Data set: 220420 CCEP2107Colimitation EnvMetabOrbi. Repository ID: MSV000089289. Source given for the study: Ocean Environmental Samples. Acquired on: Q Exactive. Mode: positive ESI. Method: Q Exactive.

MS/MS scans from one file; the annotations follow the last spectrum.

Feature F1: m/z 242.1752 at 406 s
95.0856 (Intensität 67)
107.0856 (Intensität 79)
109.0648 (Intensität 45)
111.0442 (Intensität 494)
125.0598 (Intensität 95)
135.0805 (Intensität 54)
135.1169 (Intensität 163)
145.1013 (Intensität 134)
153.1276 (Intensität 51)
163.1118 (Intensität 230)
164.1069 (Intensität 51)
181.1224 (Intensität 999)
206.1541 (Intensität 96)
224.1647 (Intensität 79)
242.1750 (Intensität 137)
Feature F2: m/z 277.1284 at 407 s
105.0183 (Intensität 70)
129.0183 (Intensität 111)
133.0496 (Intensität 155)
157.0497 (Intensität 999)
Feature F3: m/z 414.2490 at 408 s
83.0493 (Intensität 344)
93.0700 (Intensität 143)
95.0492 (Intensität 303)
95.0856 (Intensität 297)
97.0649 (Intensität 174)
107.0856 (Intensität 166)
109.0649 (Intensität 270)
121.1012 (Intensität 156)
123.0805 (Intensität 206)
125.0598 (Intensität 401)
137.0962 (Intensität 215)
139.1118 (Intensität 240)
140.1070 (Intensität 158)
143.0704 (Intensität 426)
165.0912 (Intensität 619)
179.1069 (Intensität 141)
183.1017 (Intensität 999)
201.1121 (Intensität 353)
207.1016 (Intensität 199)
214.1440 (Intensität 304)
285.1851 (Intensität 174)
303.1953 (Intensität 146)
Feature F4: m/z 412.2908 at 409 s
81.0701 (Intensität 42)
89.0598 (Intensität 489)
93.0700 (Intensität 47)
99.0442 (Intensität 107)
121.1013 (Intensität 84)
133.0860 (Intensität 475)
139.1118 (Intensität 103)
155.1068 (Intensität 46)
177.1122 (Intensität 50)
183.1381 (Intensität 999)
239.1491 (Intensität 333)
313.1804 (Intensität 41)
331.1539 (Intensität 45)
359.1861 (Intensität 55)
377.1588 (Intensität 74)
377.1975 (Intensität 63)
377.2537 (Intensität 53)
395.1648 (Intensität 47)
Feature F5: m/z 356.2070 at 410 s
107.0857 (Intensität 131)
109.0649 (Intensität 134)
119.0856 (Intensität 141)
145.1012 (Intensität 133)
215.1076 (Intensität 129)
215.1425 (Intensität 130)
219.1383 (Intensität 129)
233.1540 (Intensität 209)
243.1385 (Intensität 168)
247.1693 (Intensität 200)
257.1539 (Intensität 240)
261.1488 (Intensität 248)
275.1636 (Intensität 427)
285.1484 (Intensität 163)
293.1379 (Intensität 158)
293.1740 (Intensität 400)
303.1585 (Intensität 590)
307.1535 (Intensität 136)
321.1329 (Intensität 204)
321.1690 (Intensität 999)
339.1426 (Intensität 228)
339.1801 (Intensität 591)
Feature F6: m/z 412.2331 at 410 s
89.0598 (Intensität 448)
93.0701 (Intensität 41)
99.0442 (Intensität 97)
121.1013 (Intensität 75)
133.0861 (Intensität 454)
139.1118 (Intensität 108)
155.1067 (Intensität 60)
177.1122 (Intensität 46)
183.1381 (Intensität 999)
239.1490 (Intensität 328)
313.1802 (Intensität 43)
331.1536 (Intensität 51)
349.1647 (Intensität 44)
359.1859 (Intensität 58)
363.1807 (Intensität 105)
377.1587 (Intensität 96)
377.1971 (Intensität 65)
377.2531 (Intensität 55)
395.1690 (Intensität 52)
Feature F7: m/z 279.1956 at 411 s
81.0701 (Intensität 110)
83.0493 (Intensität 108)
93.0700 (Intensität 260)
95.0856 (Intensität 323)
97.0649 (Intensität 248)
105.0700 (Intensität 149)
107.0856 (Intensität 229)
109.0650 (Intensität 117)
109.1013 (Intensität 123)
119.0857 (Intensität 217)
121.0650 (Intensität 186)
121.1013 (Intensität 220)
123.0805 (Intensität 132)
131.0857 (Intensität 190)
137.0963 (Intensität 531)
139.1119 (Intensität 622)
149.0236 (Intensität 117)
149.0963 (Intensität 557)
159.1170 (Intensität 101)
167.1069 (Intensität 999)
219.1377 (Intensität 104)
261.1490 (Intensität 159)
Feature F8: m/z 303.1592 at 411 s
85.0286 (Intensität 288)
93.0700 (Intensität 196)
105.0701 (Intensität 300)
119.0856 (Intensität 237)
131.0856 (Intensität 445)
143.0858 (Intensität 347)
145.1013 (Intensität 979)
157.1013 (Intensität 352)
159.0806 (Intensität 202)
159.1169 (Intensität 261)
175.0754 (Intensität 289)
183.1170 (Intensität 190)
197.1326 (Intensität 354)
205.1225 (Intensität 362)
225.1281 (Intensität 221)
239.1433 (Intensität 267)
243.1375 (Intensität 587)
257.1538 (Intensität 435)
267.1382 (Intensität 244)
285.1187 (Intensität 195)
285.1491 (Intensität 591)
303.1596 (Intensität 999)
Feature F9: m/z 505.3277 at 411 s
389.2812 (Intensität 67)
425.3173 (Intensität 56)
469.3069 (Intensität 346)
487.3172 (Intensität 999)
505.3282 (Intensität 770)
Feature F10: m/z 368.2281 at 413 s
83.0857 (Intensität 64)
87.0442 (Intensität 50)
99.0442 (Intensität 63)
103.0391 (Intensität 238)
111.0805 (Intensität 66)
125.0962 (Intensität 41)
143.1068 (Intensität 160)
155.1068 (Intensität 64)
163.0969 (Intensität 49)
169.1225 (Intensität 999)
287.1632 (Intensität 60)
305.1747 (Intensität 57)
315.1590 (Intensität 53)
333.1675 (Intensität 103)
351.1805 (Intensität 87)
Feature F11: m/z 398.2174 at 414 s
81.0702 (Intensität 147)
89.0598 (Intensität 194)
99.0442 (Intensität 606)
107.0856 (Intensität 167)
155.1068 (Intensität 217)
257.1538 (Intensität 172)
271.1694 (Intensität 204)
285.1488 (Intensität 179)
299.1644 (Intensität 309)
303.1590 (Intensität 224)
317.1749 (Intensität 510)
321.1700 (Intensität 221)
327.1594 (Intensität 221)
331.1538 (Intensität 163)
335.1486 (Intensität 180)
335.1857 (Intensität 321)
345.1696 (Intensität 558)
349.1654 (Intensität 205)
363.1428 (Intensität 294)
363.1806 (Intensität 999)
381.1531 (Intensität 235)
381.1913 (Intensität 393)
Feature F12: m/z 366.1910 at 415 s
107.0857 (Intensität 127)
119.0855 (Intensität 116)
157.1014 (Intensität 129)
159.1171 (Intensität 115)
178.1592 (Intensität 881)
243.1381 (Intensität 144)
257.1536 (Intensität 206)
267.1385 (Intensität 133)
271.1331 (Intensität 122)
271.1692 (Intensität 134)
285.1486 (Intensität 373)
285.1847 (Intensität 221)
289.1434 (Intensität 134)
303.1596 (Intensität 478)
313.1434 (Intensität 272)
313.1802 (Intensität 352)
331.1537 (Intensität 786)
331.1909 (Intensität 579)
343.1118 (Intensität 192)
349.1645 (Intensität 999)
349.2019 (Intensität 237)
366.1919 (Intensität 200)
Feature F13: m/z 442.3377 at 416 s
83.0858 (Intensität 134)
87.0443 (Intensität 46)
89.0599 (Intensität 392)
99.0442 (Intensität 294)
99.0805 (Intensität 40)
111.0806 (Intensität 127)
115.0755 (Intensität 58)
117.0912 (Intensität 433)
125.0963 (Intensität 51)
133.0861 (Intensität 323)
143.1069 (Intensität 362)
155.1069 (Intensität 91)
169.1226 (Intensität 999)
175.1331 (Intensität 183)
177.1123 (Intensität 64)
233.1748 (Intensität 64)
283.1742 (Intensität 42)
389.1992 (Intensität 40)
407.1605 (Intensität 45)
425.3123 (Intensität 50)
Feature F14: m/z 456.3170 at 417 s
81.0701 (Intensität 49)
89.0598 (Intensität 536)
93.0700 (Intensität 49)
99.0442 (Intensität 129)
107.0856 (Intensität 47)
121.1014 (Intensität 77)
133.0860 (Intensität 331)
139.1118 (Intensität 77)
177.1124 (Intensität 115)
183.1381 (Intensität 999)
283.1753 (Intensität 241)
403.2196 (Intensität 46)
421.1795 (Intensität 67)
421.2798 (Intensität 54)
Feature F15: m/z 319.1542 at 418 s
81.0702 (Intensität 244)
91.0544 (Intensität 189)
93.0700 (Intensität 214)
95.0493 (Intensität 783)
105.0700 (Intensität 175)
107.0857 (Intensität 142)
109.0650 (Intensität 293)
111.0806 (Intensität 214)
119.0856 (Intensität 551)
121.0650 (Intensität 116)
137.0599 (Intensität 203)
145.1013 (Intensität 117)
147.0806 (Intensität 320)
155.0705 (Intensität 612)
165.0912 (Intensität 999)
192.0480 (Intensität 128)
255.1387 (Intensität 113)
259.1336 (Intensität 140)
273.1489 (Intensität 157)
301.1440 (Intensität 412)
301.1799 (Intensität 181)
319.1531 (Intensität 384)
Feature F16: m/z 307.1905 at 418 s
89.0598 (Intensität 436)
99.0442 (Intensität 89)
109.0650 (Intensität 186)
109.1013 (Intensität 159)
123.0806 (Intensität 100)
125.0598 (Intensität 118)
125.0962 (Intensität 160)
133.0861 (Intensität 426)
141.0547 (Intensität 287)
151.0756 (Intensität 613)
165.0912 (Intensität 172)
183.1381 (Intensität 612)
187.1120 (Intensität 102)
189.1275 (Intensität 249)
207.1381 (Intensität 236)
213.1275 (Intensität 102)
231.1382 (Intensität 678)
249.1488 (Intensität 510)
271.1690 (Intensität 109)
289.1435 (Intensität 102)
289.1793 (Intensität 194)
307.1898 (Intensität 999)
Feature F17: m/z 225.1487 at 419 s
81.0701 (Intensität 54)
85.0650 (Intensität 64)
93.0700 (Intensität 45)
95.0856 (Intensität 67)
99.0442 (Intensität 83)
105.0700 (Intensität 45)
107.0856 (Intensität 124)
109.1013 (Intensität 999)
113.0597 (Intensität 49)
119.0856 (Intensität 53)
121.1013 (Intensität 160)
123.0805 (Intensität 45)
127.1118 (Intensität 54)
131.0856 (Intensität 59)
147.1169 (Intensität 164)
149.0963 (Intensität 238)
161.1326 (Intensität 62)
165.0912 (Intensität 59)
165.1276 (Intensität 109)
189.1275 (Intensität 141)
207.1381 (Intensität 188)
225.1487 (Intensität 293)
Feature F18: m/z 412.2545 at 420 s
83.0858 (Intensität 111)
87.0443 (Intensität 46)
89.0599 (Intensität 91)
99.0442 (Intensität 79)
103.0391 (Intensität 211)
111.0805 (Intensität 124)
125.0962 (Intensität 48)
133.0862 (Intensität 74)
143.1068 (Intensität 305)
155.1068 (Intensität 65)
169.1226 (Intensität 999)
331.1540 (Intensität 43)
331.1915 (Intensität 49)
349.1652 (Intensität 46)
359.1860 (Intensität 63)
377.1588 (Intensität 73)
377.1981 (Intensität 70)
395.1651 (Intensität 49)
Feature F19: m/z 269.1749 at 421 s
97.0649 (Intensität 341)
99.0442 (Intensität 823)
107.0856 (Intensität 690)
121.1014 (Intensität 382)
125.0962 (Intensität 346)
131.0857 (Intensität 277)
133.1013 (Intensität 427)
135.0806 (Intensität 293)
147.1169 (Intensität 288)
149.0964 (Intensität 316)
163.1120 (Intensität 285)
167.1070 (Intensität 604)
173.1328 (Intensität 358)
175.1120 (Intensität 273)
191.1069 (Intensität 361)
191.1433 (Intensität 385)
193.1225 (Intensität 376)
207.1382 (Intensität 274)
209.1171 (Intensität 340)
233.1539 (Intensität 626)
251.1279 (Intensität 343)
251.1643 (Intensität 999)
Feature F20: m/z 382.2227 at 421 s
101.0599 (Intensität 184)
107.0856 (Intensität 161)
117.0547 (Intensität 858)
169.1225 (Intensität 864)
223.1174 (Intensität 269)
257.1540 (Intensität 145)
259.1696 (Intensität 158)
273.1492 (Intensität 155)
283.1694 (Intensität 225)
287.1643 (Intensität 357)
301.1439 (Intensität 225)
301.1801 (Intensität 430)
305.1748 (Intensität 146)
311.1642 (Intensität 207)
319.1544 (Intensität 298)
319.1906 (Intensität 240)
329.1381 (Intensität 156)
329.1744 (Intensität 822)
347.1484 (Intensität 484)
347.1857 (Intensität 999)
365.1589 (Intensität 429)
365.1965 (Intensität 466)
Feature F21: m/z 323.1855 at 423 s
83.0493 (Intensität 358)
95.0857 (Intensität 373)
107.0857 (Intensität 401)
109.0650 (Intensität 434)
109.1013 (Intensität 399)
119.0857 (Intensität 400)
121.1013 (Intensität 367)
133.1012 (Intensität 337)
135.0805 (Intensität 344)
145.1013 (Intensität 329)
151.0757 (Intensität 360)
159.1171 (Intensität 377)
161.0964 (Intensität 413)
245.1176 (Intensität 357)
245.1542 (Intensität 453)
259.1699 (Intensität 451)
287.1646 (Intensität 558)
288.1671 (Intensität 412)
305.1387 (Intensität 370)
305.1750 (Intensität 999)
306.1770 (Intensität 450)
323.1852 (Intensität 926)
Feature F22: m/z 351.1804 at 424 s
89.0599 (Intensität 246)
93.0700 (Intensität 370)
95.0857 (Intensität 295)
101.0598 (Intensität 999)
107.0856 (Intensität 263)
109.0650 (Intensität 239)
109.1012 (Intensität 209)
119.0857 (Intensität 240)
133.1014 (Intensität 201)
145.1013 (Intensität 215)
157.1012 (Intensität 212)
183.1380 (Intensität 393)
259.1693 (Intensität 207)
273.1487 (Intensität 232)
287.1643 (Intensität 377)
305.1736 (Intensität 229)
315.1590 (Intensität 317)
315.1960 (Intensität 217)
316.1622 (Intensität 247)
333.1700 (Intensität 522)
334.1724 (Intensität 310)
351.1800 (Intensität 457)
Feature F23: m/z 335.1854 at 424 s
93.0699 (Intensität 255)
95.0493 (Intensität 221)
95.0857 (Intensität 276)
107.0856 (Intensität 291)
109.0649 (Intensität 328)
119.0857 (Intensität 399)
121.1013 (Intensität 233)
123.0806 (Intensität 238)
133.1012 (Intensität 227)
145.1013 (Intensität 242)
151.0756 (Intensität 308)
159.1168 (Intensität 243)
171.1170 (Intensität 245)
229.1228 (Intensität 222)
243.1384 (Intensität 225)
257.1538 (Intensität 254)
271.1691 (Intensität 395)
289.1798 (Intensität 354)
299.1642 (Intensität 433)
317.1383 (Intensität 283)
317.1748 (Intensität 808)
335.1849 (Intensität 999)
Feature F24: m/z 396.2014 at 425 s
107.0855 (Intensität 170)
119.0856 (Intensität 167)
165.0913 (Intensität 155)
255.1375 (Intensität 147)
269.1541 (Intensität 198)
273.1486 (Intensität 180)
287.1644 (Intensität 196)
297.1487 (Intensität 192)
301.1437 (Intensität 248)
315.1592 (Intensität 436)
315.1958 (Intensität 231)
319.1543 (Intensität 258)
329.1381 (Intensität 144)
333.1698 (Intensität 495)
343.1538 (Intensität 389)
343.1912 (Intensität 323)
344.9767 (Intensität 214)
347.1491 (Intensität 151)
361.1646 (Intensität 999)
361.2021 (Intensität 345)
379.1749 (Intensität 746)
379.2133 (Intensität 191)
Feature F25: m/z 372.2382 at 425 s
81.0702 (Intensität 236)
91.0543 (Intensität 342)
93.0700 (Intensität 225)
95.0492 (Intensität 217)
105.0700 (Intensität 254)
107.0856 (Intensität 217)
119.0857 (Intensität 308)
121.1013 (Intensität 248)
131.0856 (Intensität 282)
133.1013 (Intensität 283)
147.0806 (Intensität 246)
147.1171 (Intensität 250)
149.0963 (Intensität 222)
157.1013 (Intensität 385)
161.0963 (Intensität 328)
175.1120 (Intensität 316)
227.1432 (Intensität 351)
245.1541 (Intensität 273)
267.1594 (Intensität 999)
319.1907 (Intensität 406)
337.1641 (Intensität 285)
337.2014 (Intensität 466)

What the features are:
F1 (242.1752): Composition C13H24NO3+; not identified further. Confidence 1.00.
Peak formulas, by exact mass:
- 95.0856 C7H11+
- 107.0856 C8H11+
- 109.0648 C7H9O+
- 111.0442 C6H7O2+
- 125.0598 C7H9O2+
- 135.1169 C10H15+
- 145.1013 C11H13+
- 153.1276 C10H17O+
- 163.1118 C11H15O+
- 164.1069 C10H14NO+
- 181.1224 C11H17O2+
- 206.1541 C13H20NO+
- 224.1647 C13H22NO2+
- 242.1750 precursor
F2 (277.1284): C12H20O7, seen as [M+H]+. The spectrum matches Triethyl citrate, CCOC(=O)CC(O)(CC(=O)OCC)C(=O)OCC (MSI level 2).
Peak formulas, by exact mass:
- 105.0183 C3H5O4+
- 129.0183 C5H5O4+
- 133.0496 C5H9O4+
- 157.0497 C7H9O4+
F3 (414.2490): Ion C21H36NO7+, likely [M+H]+ of C21H35NO7; structure open.
Peak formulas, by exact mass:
- 83.0493 C5H7O+
- 93.0700 C7H9+
- 95.0492 C6H7O+
- 95.0856 C7H11+
- 97.0649 C6H9O+
- 107.0856 C8H11+
- 109.0649 C7H9O+
- 123.0805 C8H11O+
- 125.0598 C7H9O2+
- 137.0962 C9H13O+
- 139.1118 C9H15O+
- 140.1070 C8H14NO+
- 143.0704 C7H11O3+
- 165.0912 C10H13O2+
- 179.1069 C11H15O2+
- 183.1017 C10H15O3+
- 201.1121 C10H17O4+
- 207.1016 C12H15O3+
- 214.1440 C11H20NO3+
- 285.1851 C19H25O2+
- 303.1953 C19H27O3+
F4 (412.2908): Ion C19H42NO8+, likely [M+NH4]+ of C19H38O8; structure open.
Peak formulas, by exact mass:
- 81.0701 C6H9+
- 89.0598 C4H9O2+
- 93.0700 C7H9+
- 99.0442 C5H7O2+
- 133.0860 C6H13O3+
- 139.1118 C9H15O+
- 155.1068 C9H15O2+
- 177.1122 C8H17O4+
- 183.1381 C11H19O2+
- 239.1491 C10H23O6+
- 377.2537 C19H37O7+
F5 (356.2070): Ion C18H30NO6+, likely [M+NH4]+ of C18H26O6; structure open.
Peak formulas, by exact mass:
- 107.0857 C8H11+
- 109.0649 C7H9O+
- 119.0856 C9H11+
- 145.1012 C11H13+
- 215.1425 C15H19O+
- 219.1383 C14H19O2+
- 233.1540 C15H21O2+
- 243.1385 C16H19O2+
- 247.1693 C16H23O2+
- 257.1539 C17H21O2+
- 261.1488 C16H21O3+
- 275.1636 C17H23O3+
- 285.1484 C18H21O3+
- 293.1379 C16H21O5+
- 293.1740 C17H25O4+
- 303.1585 C18H23O4+
- 307.1535 C17H23O5+
- 321.1690 C18H25O5+
- 339.1801 C18H27O6+
F6 (412.2331): Ion C21H34NO7+, likely [M+NH4]+ of C21H30O7; structure open.
Peak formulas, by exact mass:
- 89.0598 C4H9O2+
- 93.0701 C7H9+
- 99.0442 C5H7O2+
- 133.0861 C6H13O3+
- 139.1118 C9H15O+
- 155.1067 C9H15O2+
- 177.1122 C8H17O4+
- 183.1381 C11H19O2+
- 239.1490 C10H23O6+
- 313.1802 C20H25O3+
- 331.1536 C19H23O5+
- 349.1647 C19H25O6+
- 359.1859 C21H27O5+
- 363.1807 C20H27O6+
- 377.1971 C21H29O6+
F7 (279.1956): Composition C17H27O3+; not identified further.
Peak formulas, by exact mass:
- 81.0701 C6H9+
- 83.0493 C5H7O+
- 93.0700 C7H9+
- 95.0856 C7H11+
- 97.0649 C6H9O+
- 105.0700 C8H9+
- 107.0856 C8H11+
- 109.0650 C7H9O+
- 109.1013 C8H13+
- 119.0857 C9H11+
- 121.0650 C8H9O+
- 123.0805 C8H11O+
- 131.0857 C10H11+
- 137.0963 C9H13O+
- 139.1119 C9H15O+
- 149.0963 C10H13O+
- 159.1170 C12H15+
- 167.1069 C10H15O2+
- 219.1377 C14H19O2+
F8 (303.1592): Composition C18H23O4+; not identified further. May be an in-source fragment. Possibly an in-source product of F5.
Peak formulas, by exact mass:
- 85.0286 C4H5O2+
- 93.0700 C7H9+
- 105.0701 C8H9+
- 119.0856 C9H11+
- 131.0856 C10H11+
- 143.0858 C11H11+
- 145.1013 C11H13+
- 157.1013 C12H13+
- 159.0806 C11H11O+
- 159.1169 C12H15+
- 175.0754 C11H11O2+
- 183.1170 C14H15+
- 197.1326 C15H17+
- 205.1225 C13H17O2+
- 225.1281 C16H17O+
- 239.1433 C17H19O+
- 243.1375 C16H19O2+
- 257.1538 C17H21O2+
- 267.1382 C18H19O2+
- 285.1491 C18H21O3+
- 303.1596 precursor
F9 (505.3277): Composition C28H45N2O6+; not identified further.
Peak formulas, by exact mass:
- 389.2812 C23H37N2O3+
- 425.3173 C27H41N2O2+
- 469.3069 C28H41N2O4+
- 487.3172 C28H43N2O5+
- 505.3282 precursor
F10 (368.2281): Ion C16H34NO8+, likely [M+NH4]+ of C16H30O8; structure open.
Peak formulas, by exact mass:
- 83.0857 C6H11+
- 87.0442 C4H7O2+
- 99.0442 C5H7O2+
- 103.0391 C4H7O3+
- 111.0805 C7H11O+
- 125.0962 C8H13O+
- 143.1068 C8H15O2+
- 155.1068 C9H15O2+
- 163.0969 C7H15O4+
- 169.1225 C10H17O2+
F11 (398.2174): Ion C20H32NO7+, likely [M+NH4]+ of C20H28O7; structure open.
Peak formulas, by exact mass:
- 81.0702 C6H9+
- 89.0598 C4H9O2+
- 99.0442 C5H7O2+
- 107.0856 C8H11+
- 155.1068 C9H15O2+
- 257.1538 C17H21O2+
- 271.1694 C18H23O2+
- 285.1488 C18H21O3+
- 299.1644 C19H23O3+
- 303.1590 C18H23O4+
- 317.1749 C19H25O4+
- 321.1700 C18H25O5+
- 327.1594 C20H23O4+
- 331.1538 C19H23O5+
- 335.1486 C18H23O6+
- 335.1857 C19H27O5+
- 345.1696 C20H25O5+
- 349.1654 C19H25O6+
- 363.1806 C20H27O6+
- 381.1913 C20H29O7+
F12 (366.1910): Composition C19H28NO6+; not identified further.
Peak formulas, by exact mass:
- 107.0857 C8H11+
- 119.0855 C9H11+
- 157.1014 C12H13+
- 159.1171 C12H15+
- 178.1592 C12H20N+
- 243.1381 C16H19O2+
- 257.1536 C17H21O2+
- 267.1385 C18H19O2+
- 271.1331 C17H19O3+
- 271.1692 C18H23O2+
- 285.1486 C18H21O3+
- 289.1434 C17H21O4+
- 303.1596 C18H23O4+
- 313.1434 C19H21O4+
- 331.1537 C19H23O5+
- 349.1645 C19H25O6+
- 366.1919 precursor
F13 (442.3377): Ion C21H48NO8+, likely [M+NH4]+ of C21H44O8; structure open. Confidence 0.96.
Peak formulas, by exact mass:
- 83.0858 C6H11+
- 87.0443 C4H7O2+
- 89.0599 C4H9O2+
- 99.0442 C5H7O2+
- 99.0805 C6H11O+
- 111.0806 C7H11O+
- 115.0755 C6H11O2+
- 117.0912 C6H13O2+
- 125.0963 C8H13O+
- 133.0861 C6H13O3+
- 143.1069 C8H15O2+
- 155.1069 C9H15O2+
- 169.1226 C10H17O2+
- 175.1331 C9H19O3+
- 177.1123 C8H17O4+
- 233.1748 C12H25O4+
- 425.3123 C21H45O8+
F14 (456.3170): Ion C21H46NO9+, likely [M+NH4]+ of C21H42O9; structure open. Class: Fatty Acyls.
Peak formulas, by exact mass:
- 81.0701 C6H9+
- 89.0598 C4H9O2+
- 93.0700 C7H9+
- 99.0442 C5H7O2+
- 107.0856 C8H11+
- 133.0860 C6H13O3+
- 139.1118 C9H15O+
- 177.1124 C8H17O4+
- 183.1381 C11H19O2+
- 283.1753 C12H27O7+
- 421.2798 C21H41O8+
F15 (319.1542): Composition C18H23O5+; not identified further. May be an in-source fragment. Confidence 1.00.
Peak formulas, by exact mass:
- 81.0702 C6H9+
- 91.0544 C7H7+
- 93.0700 C7H9+
- 95.0493 C6H7O+
- 105.0700 C8H9+
- 107.0857 C8H11+
- 109.0650 C7H9O+
- 111.0806 C7H11O+
- 119.0856 C9H11+
- 121.0650 C8H9O+
- 137.0599 C8H9O2+
- 145.1013 C11H13+
- 147.0806 C10H11O+
- 155.0705 C8H11O3+
- 165.0912 C10H13O2+
- 255.1387 C17H19O2+
- 259.1336 C16H19O3+
- 273.1489 C17H21O3+
- 301.1440 C18H21O4+
- 319.1531 precursor
F16 (307.1905): Composition C18H27O4+; not identified further.
Peak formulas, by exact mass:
- 99.0442 C5H7O2+
- 109.0650 C7H9O+
- 109.1013 C8H13+
- 123.0806 C8H11O+
- 125.0598 C7H9O2+
- 125.0962 C8H13O+
- 141.0547 C7H9O3+
- 151.0756 C9H11O2+
- 165.0912 C10H13O2+
- 183.1381 C11H19O2+
- 187.1120 C13H15O+
- 189.1275 C13H17O+
- 207.1381 C13H19O2+
- 213.1275 C15H17O+
- 231.1382 C15H19O2+
- 249.1488 C15H21O3+
- 271.1690 C18H23O2+
- 289.1793 C18H25O3+
- 307.1898 precursor
F17 (225.1487): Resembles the [M+H]+ spectrum of 7-methylidene-10-oxo-4-propan-2-ylundec-5-enoic acid (C=C(C=CC(CCC(=O)O)C(C)C)CCC(C)=O, m/z 253.1798); the precursor differs by -C2H4. Formula C13H20O3, [M+H]+. The scaffold is a hypothesis.
Peak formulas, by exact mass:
- 81.0701 C6H9+
- 85.0650 C5H9O+
- 93.0700 C7H9+
- 95.0856 C7H11+
- 99.0442 C5H7O2+
- 105.0700 C8H9+
- 107.0856 C8H11+
- 109.1013 C8H13+
- 113.0597 C6H9O2+
- 119.0856 C9H11+
- 123.0805 C8H11O+
- 127.1118 C8H15O+
- 131.0856 C10H11+
- 147.1169 C11H15+
- 149.0963 C10H13O+
- 161.1326 C12H17+
- 165.0912 C10H13O2+
- 165.1276 C11H17O+
- 189.1275 C13H17O+
- 207.1381 C13H19O2+
- 225.1487 precursor
F18 (412.2545): Ion C18H38NO9+, likely [M+NH4]+ of C18H34O9; structure open. Class: Carboxylic acids and derivatives. Confidence 0.90.
Peak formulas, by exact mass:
- 83.0858 C6H11+
- 87.0443 C4H7O2+
- 89.0599 C4H9O2+
- 99.0442 C5H7O2+
- 103.0391 C4H7O3+
- 111.0805 C7H11O+
- 125.0962 C8H13O+
- 133.0862 C6H13O3+
- 143.1068 C8H15O2+
- 155.1068 C9H15O2+
- 169.1226 C10H17O2+
F19 (269.1749): Ion C15H25O4+, likely [M+H]+ of C15H24O4; structure open.
Peak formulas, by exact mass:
- 97.0649 C6H9O+
- 99.0442 C5H7O2+
- 107.0856 C8H11+
- 125.0962 C8H13O+
- 131.0857 C10H11+
- 133.1013 C10H13+
- 135.0806 C9H11O+
- 147.1169 C11H15+
- 149.0964 C10H13O+
- 163.1120 C11H15O+
- 167.1070 C10H15O2+
- 173.1328 C13H17+
- 175.1120 C12H15O+
- 191.1069 C12H15O2+
- 191.1433 C13H19O+
- 193.1225 C12H17O2+
- 207.1382 C13H19O2+
- 209.1171 C12H17O3+
- 233.1539 C15H21O2+
- 251.1643 C15H23O3+
F20 (382.2227): Ion C20H32NO6+, likely [M+NH4]+ of C20H28O6; structure open. Confidence 0.95.
Peak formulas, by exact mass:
- 101.0599 C5H9O2+
- 107.0856 C8H11+
- 117.0547 C5H9O3+
- 169.1225 C10H17O2+
- 223.1174 C9H19O6+
- 257.1540 C17H21O2+
- 259.1696 C17H23O2+
- 273.1492 C17H21O3+
- 283.1694 C19H23O2+
- 287.1643 C18H23O3+
- 301.1439 C18H21O4+
- 301.1801 C19H25O3+
- 305.1748 C18H25O4+
- 311.1642 C20H23O3+
- 319.1544 C18H23O5+
- 319.1906 C19H27O4+
- 329.1744 C20H25O4+
- 347.1857 C20H27O5+
- 365.1965 C20H29O6+
F21 (323.1855): Composition C18H27O5+; not identified further. Confidence 0.99.
Peak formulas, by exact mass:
- 83.0493 C5H7O+
- 95.0857 C7H11+
- 107.0857 C8H11+
- 109.0650 C7H9O+
- 109.1013 C8H13+
- 119.0857 C9H11+
- 133.1012 C10H13+
- 135.0805 C9H11O+
- 145.1013 C11H13+
- 151.0757 C9H11O2+
- 159.1171 C12H15+
- 161.0964 C11H13O+
- 245.1176 C15H17O3+
- 245.1542 C16H21O2+
- 259.1699 C17H23O2+
- 287.1646 C18H23O3+
- 305.1750 C18H25O4+
- 323.1852 precursor
F22 (351.1804): Composition C19H27O6+; not identified further. Confidence 1.00.
Peak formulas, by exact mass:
- 89.0599 C4H9O2+
- 93.0700 C7H9+
- 95.0857 C7H11+
- 101.0598 C5H9O2+
- 107.0856 C8H11+
- 109.0650 C7H9O+
- 109.1012 C8H13+
- 119.0857 C9H11+
- 133.1014 C10H13+
- 145.1013 C11H13+
- 157.1012 C12H13+
- 183.1380 C11H19O2+
- 259.1693 C17H23O2+
- 273.1487 C17H21O3+
- 287.1643 C18H23O3+
- 315.1590 C19H23O4+
- 333.1700 C19H25O5+
- 351.1800 precursor
F23 (335.1854): Composition C19H27O5+; not identified further.
Peak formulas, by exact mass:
- 93.0699 C7H9+
- 95.0493 C6H7O+
- 95.0857 C7H11+
- 107.0856 C8H11+
- 109.0649 C7H9O+
- 119.0857 C9H11+
- 123.0806 C8H11O+
- 133.1012 C10H13+
- 145.1013 C11H13+
- 151.0756 C9H11O2+
- 159.1168 C12H15+
- 171.1170 C13H15+
- 229.1228 C15H17O2+
- 243.1384 C16H19O2+
- 257.1538 C17H21O2+
- 271.1691 C18H23O2+
- 289.1798 C18H25O3+
- 299.1642 C19H23O3+
- 317.1748 C19H25O4+
- 335.1849 precursor
F24 (396.2014): Ion C20H30NO7+, likely [M+NH4]+ of C20H26O7; structure open.
Peak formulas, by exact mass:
- 107.0855 C8H11+
- 119.0856 C9H11+
- 165.0913 C10H13O2+
- 255.1375 C17H19O2+
- 269.1541 C18H21O2+
- 273.1486 C17H21O3+
- 287.1644 C18H23O3+
- 297.1487 C19H21O3+
- 301.1437 C18H21O4+
- 315.1592 C19H23O4+
- 319.1543 C18H23O5+
- 329.1381 C19H21O5+
- 333.1698 C19H25O5+
- 343.1538 C20H23O5+
- 347.1491 C19H23O6+
- 361.1646 C20H25O6+
- 379.1749 C20H27O7+
F25 (372.2382): Ion C19H34NO6+, likely [M+NH4]+ of C19H30O6; structure open.
Peak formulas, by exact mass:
- 81.0702 C6H9+
- 91.0543 C7H7+
- 93.0700 C7H9+
- 95.0492 C6H7O+
- 105.0700 C8H9+
- 107.0856 C8H11+
- 119.0857 C9H11+
- 131.0856 C10H11+
- 133.1013 C10H13+
- 147.0806 C10H11O+
- 147.1171 C11H15+
- 149.0963 C10H13O+
- 157.1013 C12H13+
- 161.0963 C11H13O+
- 175.1120 C12H15O+
- 227.1432 C16H19O+
- 245.1541 C16H21O2+
- 267.1594 C15H23O4+
- 319.1907 C19H27O4+
- 337.2014 C19H29O5+
